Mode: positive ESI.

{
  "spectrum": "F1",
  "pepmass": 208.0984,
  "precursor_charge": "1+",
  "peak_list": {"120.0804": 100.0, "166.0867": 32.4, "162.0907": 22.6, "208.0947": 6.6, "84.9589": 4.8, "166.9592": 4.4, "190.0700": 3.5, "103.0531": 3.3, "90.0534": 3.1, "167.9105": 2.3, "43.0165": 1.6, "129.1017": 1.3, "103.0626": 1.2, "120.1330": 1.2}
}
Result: Best structure, with high confidence: N-acetylphenylalanine, CC(=O)NC(Cc1ccccc1)C(=O)O (C11H13NO3, [M+H]+). Likely class: Carboxylic acids and derivatives. RT = 198 s.
Peaks: 120.0804: C8H10N+ phenylalanine immonium | 162.0907: C10H12NO+ (CH2O2 lost) | 166.0867: C9H12NO2+ (C2H2O lost) | 208.0947: precursor
Ranked candidates for C11H13NO3 [M+H]+: N-acetylphenylalanine, CC(=O)NC(Cc1ccccc1)C(=O)O: 0.91 | something else: 0.09

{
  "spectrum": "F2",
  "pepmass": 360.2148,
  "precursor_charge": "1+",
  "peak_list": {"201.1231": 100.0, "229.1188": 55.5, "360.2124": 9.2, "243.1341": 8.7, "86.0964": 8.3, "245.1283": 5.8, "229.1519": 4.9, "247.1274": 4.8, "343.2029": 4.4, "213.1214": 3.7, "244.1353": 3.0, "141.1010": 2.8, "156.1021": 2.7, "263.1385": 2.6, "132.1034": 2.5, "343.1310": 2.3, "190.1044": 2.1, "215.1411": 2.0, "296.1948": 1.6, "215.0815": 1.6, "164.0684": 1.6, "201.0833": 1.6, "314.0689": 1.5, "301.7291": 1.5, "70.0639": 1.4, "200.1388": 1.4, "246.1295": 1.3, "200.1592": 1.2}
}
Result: Likely formula C16H29N3O6 ([M+H]+, ion C16H30N3O6+). RT = 166 s.
Peaks: 86.0964: C5H12N+ | 201.1231: C9H17N2O3+ | 229.1188: C10H17N2O4+ | 243.1341: C11H19N2O4+ | 245.1283: C14H17N2O2+ | 247.1274: C10H19N2O5+ | 360.2124: precursor

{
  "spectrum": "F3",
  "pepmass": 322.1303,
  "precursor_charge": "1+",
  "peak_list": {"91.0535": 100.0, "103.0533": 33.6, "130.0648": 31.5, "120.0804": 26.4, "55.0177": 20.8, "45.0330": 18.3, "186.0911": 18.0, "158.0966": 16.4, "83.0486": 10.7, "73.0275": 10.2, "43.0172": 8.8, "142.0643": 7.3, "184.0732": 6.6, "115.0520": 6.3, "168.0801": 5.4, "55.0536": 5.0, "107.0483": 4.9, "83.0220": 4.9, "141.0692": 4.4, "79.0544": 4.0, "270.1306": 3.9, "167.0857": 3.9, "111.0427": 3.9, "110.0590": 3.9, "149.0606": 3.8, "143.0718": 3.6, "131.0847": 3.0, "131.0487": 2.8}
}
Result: Likely formula C16H19NO6 ([M+H]+, ion C16H20NO6+). RT = 194 s.
Peaks: 43.0172: C2H3O+ | 45.0330: C2H5O+ | 55.0177: C3H3O+ | 55.0536: C4H7+ | 73.0275: C3H5O2+ | 83.0486: C5H7O+ | 91.0535: C7H7+ | 103.0533: C8H7+ | 107.0483: C7H7O+ | 120.0804: C8H10N+ | 130.0648: C9H8N+ | 141.0692: C11H9+ | 142.0643: C10H8N+ | 158.0966: C11H12N+ | 168.0801: C12H10N+ | 186.0911: C12H12NO+

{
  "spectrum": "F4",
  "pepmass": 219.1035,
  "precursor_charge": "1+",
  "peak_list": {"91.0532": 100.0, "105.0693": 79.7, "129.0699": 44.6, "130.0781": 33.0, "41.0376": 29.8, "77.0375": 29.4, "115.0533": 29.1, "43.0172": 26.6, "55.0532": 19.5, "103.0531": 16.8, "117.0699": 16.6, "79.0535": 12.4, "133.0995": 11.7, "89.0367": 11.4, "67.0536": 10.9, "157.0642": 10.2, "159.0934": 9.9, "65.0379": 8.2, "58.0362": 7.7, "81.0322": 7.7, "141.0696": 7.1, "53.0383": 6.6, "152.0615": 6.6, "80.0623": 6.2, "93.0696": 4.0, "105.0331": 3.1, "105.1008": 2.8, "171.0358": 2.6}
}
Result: Ion formula C13H15O3+; adduct and structure open. RT = 189 s.
Peaks: 41.0376: C3H5+ | 43.0172: C2H3O+ | 53.0383: C4H5+ | 55.0532: C4H7+ | 65.0379: C5H5+ | 67.0536: C5H7+ | 77.0375: C6H5+ | 79.0535: C6H7+ | 91.0532: C7H7+ | 93.0696: C7H9+ | 103.0531: C8H7+ | 105.0693: C8H9+ | 115.0533: C9H7+ | 117.0699: C9H9+ | 129.0699: C10H9+ (C3H6O3 lost) | 130.0781: C10H10+• | 141.0696: C11H9+ (C2H6O3 lost) | 157.0642: C11H9O+ (C2H6O2 lost)

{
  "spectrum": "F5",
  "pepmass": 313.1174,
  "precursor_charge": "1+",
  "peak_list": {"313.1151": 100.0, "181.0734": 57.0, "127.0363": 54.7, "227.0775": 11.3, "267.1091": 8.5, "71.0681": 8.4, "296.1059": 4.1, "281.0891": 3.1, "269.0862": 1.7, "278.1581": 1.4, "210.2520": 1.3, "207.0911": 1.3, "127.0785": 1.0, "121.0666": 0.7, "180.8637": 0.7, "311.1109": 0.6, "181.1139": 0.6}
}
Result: Likely formula C15H18N2O4 ([M+Na]+, ion C15H18N2NaO4+). RT = 212 s.
Peaks: 127.0363: C4H8NaO3+ | 181.0734: C10H10N2Na+ | 227.0775: C11H12N2NaO2+ (C4H6O2 lost) | 267.1091: C14H16N2NaO2+ (CH2O2 lost) | 281.0891: C14H14N2NaO3+ (CH4O lost)
Ranked candidates for C15H18N2O4 [M+Na]+: 3-hydroxybutyroyl tryptophan, CC(O)CC(=O)NC(Cc1c[nH]c2ccccc12)C(=O)O (in silico): 0.20 | something else: 0.80

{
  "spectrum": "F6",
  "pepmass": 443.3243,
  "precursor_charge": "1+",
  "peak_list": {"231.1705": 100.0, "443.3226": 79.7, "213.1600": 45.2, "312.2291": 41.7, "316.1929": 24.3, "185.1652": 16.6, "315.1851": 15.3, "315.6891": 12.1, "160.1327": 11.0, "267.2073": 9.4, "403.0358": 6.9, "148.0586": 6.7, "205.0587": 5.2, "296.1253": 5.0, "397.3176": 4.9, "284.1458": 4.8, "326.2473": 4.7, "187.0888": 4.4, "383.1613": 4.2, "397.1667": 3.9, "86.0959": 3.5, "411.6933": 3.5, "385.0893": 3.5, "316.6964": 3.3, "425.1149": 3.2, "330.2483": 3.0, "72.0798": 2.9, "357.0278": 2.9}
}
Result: Likely formula C22H42N4O5 ([M+H]+, ion C22H43N4O5+). RT = 207 s.
Peaks: 160.1327: C8H18NO2+ | 185.1652: C10H21N2O+ | 213.1600: C11H21N2O2+ | 231.1705: C11H23N2O3+ | 267.2073: C15H27N2O2+ | 397.3176: C21H41N4O3+ (CH2O2 lost) | 443.3226: precursor

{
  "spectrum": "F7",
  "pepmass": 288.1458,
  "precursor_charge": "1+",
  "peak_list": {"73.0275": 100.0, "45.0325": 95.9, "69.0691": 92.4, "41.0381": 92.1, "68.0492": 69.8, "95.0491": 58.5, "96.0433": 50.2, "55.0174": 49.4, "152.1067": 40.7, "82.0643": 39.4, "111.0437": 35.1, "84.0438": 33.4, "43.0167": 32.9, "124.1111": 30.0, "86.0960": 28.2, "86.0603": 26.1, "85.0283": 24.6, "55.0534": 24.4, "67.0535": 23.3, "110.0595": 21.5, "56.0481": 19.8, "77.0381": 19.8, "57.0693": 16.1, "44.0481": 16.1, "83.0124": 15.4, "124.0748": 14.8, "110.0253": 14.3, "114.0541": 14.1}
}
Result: Likely formula C13H21NO6 ([M+H]+, ion C13H22NO6+). RT = 178 s.
Peaks: 41.0381: C3H5+ | 43.0167: C2H3O+ | 45.0325: C2H5O+ | 55.0174: C3H3O+ | 55.0534: C4H7+ | 57.0693: C4H9+ | 67.0535: C5H7+ | 68.0492: C4H6N+ | 69.0691: C5H9+ | 73.0275: C3H5O2+ | 77.0381: C6H5+ | 82.0643: C5H8N+ | 83.0124: C4H3O2+ | 84.0438: C4H6NO+ | 85.0283: C4H5O2+ | 86.0603: C4H8NO+ | 86.0960: C5H12N+ | 95.0491: C6H7O+ | 96.0433: C5H6NO+ | 110.0595: C6H8NO+ | 111.0437: C6H7O2+ | 114.0541: C5H8NO2+ | 124.0748: C7H10NO+ | 124.1111: C8H14N+ | 152.1067: C9H14NO+

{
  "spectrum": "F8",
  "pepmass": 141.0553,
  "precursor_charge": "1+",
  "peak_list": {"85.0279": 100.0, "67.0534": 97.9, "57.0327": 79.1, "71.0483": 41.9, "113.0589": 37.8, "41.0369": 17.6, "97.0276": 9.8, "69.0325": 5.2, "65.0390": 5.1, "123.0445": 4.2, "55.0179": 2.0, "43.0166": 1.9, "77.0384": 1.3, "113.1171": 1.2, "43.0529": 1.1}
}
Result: Likely formula C7H8O3 ([M+H]+, ion C7H9O3+). RT = 219 s.
Peaks: 57.0327: C3H5O+ (C4H4O2 lost) | 65.0390: C5H5+ (C2H4O3 lost) | 67.0534: C5H7+ (C2H2O3 lost) | 69.0325: C4H5O+ (C3H4O2 lost) | 71.0483: C4H7O+ (C3H2O2 lost) | 85.0279: C4H5O2+ (C3H4O lost) | 97.0276: C5H5O2+ (C2H4O lost) | 113.0589: C6H9O2+ (CO lost) | 123.0445: C7H7O2+ (H2O lost)

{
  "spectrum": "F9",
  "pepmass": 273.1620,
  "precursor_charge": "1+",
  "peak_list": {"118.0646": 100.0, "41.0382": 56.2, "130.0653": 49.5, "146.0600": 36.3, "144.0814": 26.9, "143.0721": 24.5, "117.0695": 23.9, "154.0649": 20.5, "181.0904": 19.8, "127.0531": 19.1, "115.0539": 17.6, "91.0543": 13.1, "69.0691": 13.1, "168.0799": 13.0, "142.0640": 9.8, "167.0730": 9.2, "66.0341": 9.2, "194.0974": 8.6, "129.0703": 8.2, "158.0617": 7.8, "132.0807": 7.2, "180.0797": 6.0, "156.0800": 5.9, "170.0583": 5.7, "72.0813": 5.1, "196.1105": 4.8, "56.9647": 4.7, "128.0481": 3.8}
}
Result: Ion formula C16H21N2O2+; adduct and structure open. RT = 226 s.
Peaks: 41.0382: C3H5+ | 66.0341: C4H4N+ | 69.0691: C5H9+ | 72.0813: C4H10N+ | 91.0543: C7H7+ | 115.0539: C9H7+ | 117.0695: C9H9+ | 118.0646: C8H8N+ | 127.0531: C10H7+ | 129.0703: C10H9+ | 130.0653: C9H8N+ | 132.0807: C9H10N+ | 142.0640: C10H8N+ | 143.0721: C10H9N+• | 144.0814: C10H10N+ | 146.0600: C9H8NO+ | 154.0649: C11H8N+ | 156.0800: C11H10N+ | 168.0799: C12H10N+ | 180.0797: C13H10N+ (C3H11NO2 lost) | 196.1105: C14H14N+ (C2H7NO2 lost)
Ranked candidates for C16H20N2O2 [M+H]+: 2-amino-3-[1-(3-methylbut-2-enyl)indol-3-yl]propanoic acid, CC(C)=CCn1cc(CC(N)C(=O)O)c2ccccc21: 0.04 | R-n-dmat, C=CC(C)(C)n1cc(CC(N)C(=O)O)c2ccccc21: 0.04 | CC(C)=CCc1cccc2[nH]cc(CC(N)C(=O)O)c12: 0.04 | something else: 0.88

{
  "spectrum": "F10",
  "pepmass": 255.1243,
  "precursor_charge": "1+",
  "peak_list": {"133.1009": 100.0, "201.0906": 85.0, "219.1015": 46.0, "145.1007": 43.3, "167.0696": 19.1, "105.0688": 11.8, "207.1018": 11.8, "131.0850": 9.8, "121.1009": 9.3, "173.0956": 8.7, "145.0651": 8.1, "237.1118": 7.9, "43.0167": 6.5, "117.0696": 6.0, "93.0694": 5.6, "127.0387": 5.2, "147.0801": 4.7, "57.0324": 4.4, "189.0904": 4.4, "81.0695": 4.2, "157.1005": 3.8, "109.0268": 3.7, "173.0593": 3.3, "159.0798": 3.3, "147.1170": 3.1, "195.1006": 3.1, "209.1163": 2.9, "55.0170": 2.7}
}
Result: Likely formula C13H18O5 ([M+H]+, ion C13H19O5+). RT = 190 s.
Peaks: 57.0324: C3H5O+ | 81.0695: C6H9+ | 93.0694: C7H9+ | 105.0688: C8H9+ | 117.0696: C9H9+ | 121.1009: C9H13+ | 127.0387: C6H7O3+ | 131.0850: C10H11+ | 133.1009: C10H13+ | 145.0651: C10H9O+ | 145.1007: C11H13+ | 147.0801: C10H11O+ | 167.0696: C9H11O3+ (C4H8O2 lost) | 173.0956: C12H13O+ (CH6O4 lost) | 189.0904: C12H13O2+ (CH6O3 lost) | 201.0906: C13H13O2+ (3 H2O lost) | 207.1018: C12H15O3+ (CH4O2 lost) | 219.1015: C13H15O3+ (2 H2O lost) | 237.1118: C13H17O4+ (H2O lost)

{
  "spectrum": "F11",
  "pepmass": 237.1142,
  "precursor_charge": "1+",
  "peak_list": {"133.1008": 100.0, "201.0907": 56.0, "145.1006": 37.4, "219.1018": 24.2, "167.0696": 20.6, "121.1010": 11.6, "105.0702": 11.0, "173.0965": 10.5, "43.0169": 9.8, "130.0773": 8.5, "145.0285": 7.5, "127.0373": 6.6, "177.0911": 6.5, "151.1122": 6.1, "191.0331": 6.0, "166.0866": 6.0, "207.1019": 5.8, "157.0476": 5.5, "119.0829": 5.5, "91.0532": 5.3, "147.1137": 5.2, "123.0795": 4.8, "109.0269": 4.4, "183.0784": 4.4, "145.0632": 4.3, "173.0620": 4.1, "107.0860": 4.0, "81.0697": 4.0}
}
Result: Likely formula C13H16O4 ([M+H]+, ion C13H17O4+). RT = 189 s.
Peaks: 43.0169: C2H3O+ | 81.0697: C6H9+ | 91.0532: C7H7+ | 105.0702: C8H9+ | 107.0860: C8H11+ | 121.1010: C9H13+ | 123.0795: C8H11O+ | 133.1008: C10H13+ | 145.1006: C11H13+ (C2H4O4 lost) | 151.1122: C10H15O+ (C3H2O3 lost) | 167.0696: C9H11O3+ (C4H6O lost) | 173.0965: C12H13O+ (CH2O2 + H2O lost) | 177.0911: C11H13O2+ (C2H4O2 lost) | 201.0907: C13H13O2+ (2 H2O lost) | 207.1019: C12H15O3+ (CH2O lost) | 219.1018: C13H15O3+ (H2O lost)

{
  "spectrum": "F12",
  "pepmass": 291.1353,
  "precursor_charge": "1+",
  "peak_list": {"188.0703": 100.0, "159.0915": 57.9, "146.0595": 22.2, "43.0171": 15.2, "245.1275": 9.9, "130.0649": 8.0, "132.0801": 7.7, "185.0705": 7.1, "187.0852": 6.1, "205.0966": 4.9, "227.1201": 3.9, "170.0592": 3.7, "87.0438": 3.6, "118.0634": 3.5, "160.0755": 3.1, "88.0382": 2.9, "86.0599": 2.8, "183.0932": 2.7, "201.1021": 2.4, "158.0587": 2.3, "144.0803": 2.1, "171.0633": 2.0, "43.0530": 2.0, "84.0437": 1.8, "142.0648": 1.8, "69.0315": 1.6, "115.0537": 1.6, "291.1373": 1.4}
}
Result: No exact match. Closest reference: a known compound, CCC(=O)NC(Cc1c[nH]c2ccccc12)C(=O)O ([M+H]+ 261.1234), shifted by +30.0106 (+CH2O). Formula C15H18N2O4, [M+H]+. The scaffold is a hypothesis. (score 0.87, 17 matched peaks). RT = 213 s.
Peaks: 87.0438: C4H7O2+ | 115.0537: C9H7+ | 130.0649: C9H8N+ | 132.0801: C9H10N+ | 142.0648: C10H8N+ | 144.0803: C10H10N+ | 146.0595: C9H8NO+ | 159.0915: C10H11N2+ | 160.0755: C10H10NO+ | 170.0592: C11H8NO+ | 187.0852: C11H11N2O+ | 188.0703: C11H10NO2+ | 205.0966: C11H13N2O2+ (C4H6O2 lost) | 245.1275: C14H17N2O2+ (CH2O2 lost)

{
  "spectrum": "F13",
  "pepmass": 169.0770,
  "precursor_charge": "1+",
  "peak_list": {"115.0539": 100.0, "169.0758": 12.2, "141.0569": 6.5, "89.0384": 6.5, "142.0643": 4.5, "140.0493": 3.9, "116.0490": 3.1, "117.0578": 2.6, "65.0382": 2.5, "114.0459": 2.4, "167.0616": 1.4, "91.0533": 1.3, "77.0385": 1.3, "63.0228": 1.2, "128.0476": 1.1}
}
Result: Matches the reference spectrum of Norharman. Formula C11H8N2, ion [M+H]+, structure c1ccc2c(c1)[nH]c1cnccc12. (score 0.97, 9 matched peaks). RT = 171 s.
Peaks: 65.0382: C5H5+ | 89.0384: C7H5+ (C4H4N2 lost) | 115.0539: C9H7+ (C2H2N2 lost) | 116.0490: C8H6N+ (C3H3N lost) | 140.0493: C10H6N+ (CH3N lost) | 142.0643: C10H8N+ (HCN lost) | 169.0758: precursor

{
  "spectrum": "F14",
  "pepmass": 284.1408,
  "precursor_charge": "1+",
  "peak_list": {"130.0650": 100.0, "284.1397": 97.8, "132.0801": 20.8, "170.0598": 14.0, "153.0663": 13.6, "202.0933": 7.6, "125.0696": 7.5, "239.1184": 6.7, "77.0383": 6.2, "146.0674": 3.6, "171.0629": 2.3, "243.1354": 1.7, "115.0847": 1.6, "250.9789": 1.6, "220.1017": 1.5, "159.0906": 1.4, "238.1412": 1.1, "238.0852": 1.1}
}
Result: [M+H]+ of cyclo(L-Trp-L-Pro) (C16H17N3O2); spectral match. O=C1NC(Cc2c[nH]c3ccccc23)C(=O)N2CCCC12. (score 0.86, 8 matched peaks). RT = 222 s.
Peaks: 125.0696: C6H9N2O+ | 130.0650: C9H8N+ indolylmethyl (quinolinium) | 132.0801: C9H10N+ from *Cc1c[nH]c2ccccc12 | 153.0663: C7H9N2O2+ from *C1NC(=O)C2CCCN2C1=O | 159.0906: C10H11N2+ tryptophan immonium | 170.0598: C11H8NO+ | 239.1184: C15H15N2O+ (CH3NO lost) | 284.1397: precursor

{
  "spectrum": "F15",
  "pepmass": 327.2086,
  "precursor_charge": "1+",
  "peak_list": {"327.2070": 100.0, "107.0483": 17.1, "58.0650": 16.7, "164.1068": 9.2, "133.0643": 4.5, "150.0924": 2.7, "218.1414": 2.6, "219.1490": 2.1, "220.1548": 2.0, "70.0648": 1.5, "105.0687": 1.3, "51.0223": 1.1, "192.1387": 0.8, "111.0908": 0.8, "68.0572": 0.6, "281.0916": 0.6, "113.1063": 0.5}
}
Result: Ion formula C20H27N2O2+; adduct and structure open. RT = 176 s.
Peaks: 51.0223: C4H3+ | 58.0650: C3H8N+ | 70.0648: C4H8N+ | 105.0687: C8H9+ | 107.0483: C7H7O+ | 111.0908: C6H11N2+ | 133.0643: C9H9O+ | 164.1068: C10H14NO+ | 192.1387: C12H18NO+ | 218.1414: C13H18N2O+• | 219.1490: C13H19N2O+ | 327.2070: precursor

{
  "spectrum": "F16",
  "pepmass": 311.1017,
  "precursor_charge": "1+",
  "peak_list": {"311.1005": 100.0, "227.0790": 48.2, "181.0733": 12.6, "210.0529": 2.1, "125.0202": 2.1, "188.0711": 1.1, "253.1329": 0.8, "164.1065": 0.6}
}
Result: Likely formula C15H16N2O4 ([M+Na]+, ion C15H16N2NaO4+). RT = 224 s.
Peaks: 125.0202: C4H6NaO3+ | 181.0733: C10H10N2Na+ | 210.0529: C11H9NNaO2+ | 227.0790: C11H12N2NaO2+ (C4H4O2 lost) | 311.1005: precursor
Ranked candidates for C15H16N2O4 [M+Na]+: 3-(1H-indol-3-yl)-2-(3-oxobutanoylamino)propanoic acid, CC(=O)CC(=O)NC(Cc1c[nH]c2ccccc12)C(=O)O: 0.50 | 3-(1H-indol-3-yl)-2-(4-oxobutanoylamino)propanoic acid, O=CCCC(=O)NC(Cc1c[nH]c2ccccc12)C(=O)O: 0.19 | something else: 0.31

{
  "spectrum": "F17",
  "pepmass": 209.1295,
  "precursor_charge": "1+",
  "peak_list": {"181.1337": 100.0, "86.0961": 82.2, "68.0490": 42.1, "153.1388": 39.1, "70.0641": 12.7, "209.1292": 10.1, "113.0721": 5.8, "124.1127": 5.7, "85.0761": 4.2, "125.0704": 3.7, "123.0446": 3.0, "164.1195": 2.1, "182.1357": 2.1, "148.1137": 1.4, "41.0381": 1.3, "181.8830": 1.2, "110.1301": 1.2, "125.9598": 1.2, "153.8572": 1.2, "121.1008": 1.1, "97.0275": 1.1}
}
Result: Ion formula C11H17N2O2+; adduct and structure open. Likely class: Carboxylic acids and derivatives. RT = 165 s.
Peaks: 68.0490: C4H6N+ | 70.0641: C4H8N+ | 85.0761: C4H9N2+ | 86.0961: C5H12N+ | 124.1127: C8H14N+ (C3H3NO2 lost) | 153.1388: C9H17N2+ (C2O2 lost) | 181.1337: C10H17N2O+ (CO lost) | 209.1292: precursor

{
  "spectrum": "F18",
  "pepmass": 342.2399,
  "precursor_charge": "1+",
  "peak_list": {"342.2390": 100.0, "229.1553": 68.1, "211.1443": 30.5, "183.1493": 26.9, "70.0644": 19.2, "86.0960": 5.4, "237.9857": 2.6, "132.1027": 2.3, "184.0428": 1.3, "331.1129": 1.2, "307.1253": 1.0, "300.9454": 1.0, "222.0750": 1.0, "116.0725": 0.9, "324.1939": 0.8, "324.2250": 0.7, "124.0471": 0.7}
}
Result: C17H31N3O4, seen as [M+H]+. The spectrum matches diprotin A, CC(CC)C(N)C(=O)N1CCCC1C(=O)NC(C(=O)O)C(C)CC (MSI level 2). Stereochemistry is not determined. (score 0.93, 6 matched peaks). RT = 174 s.
Peaks: 70.0644: C4H8N+ | 86.0960: C5H12N+ | 183.1493: C10H19N2O+ | 211.1443: C11H19N2O2+ | 229.1553: C11H21N2O3+ | 342.2390: precursor

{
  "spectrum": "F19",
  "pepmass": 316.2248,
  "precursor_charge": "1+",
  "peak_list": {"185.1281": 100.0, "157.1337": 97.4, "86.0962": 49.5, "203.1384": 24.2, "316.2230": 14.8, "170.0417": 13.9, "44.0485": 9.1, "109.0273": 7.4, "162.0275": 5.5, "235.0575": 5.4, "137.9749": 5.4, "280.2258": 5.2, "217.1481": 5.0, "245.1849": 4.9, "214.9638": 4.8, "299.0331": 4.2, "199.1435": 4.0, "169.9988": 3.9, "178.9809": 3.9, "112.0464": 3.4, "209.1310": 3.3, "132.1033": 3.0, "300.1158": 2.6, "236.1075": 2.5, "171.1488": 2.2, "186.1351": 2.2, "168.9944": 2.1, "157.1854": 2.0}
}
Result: Likely formula C15H29N3O4 ([M+H]+, ion C15H30N3O4+). RT = 166 s.
Peaks: 44.0485: C2H6N+ | 86.0962: C5H12N+ | 109.0273: C6H5O2+ | 157.1337: C8H17N2O+ | 185.1281: C9H17N2O2+ | 199.1435: C10H19N2O2+ | 203.1384: C9H19N2O3+ | 245.1849: C12H25N2O3+ (C3H5NO lost) | 316.2230: precursor
Ranked candidates for C15H29N3O4 [M+H]+: Leu-Ala-Leu, CC(C)CC(N)C(=O)NC(C)C(=O)NC(CC(C)C)C(=O)O: 0.06 | Ala-Ile-Ile, CCC(C)C(NC(=O)C(NC(=O)C(C)N)C(C)CC)C(=O)O: 0.03 | Ala-Leu-Ile, CCC(C)C(NC(=O)C(CC(C)C)NC(=O)C(C)N)C(=O)O: 0.03 | something else: 0.88

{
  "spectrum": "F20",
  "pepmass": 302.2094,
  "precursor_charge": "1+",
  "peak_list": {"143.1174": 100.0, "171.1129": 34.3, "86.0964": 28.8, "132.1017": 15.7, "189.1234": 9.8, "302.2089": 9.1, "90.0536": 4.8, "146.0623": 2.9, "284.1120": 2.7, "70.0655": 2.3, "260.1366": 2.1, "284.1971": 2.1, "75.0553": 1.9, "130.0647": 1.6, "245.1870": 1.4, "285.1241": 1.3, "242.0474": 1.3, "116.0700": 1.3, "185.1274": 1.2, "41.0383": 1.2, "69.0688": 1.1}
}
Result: Likely formula C14H27N3O4 ([M+H]+, ion C14H28N3O4+). RT = 164 s.
Peaks: 86.0964: C5H12N+ | 132.1017: C6H14NO2+ | 143.1174: C7H15N2O+ | 171.1129: C8H15N2O2+ | 189.1234: C8H17N2O3+ | 302.2089: precursor
Ranked candidates for C14H27N3O4 [M+H]+: Gly-Ile-Ile, CCC(C)C(NC(=O)C(NC(=O)CN)C(C)CC)C(=O)O: 0.17 | Gly-Leu-Ile, CCC(C)C(NC(=O)C(CC(C)C)NC(=O)CN)C(=O)O: 0.05 | Gly-Ile-Leu, CCC(C)C(NC(=O)CN)C(=O)NC(CC(C)C)C(=O)O: 0.04 | something else: 0.74

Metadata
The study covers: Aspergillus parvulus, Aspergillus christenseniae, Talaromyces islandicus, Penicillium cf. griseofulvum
Acquired on: 6545 Q-TOF LC/MS
Study: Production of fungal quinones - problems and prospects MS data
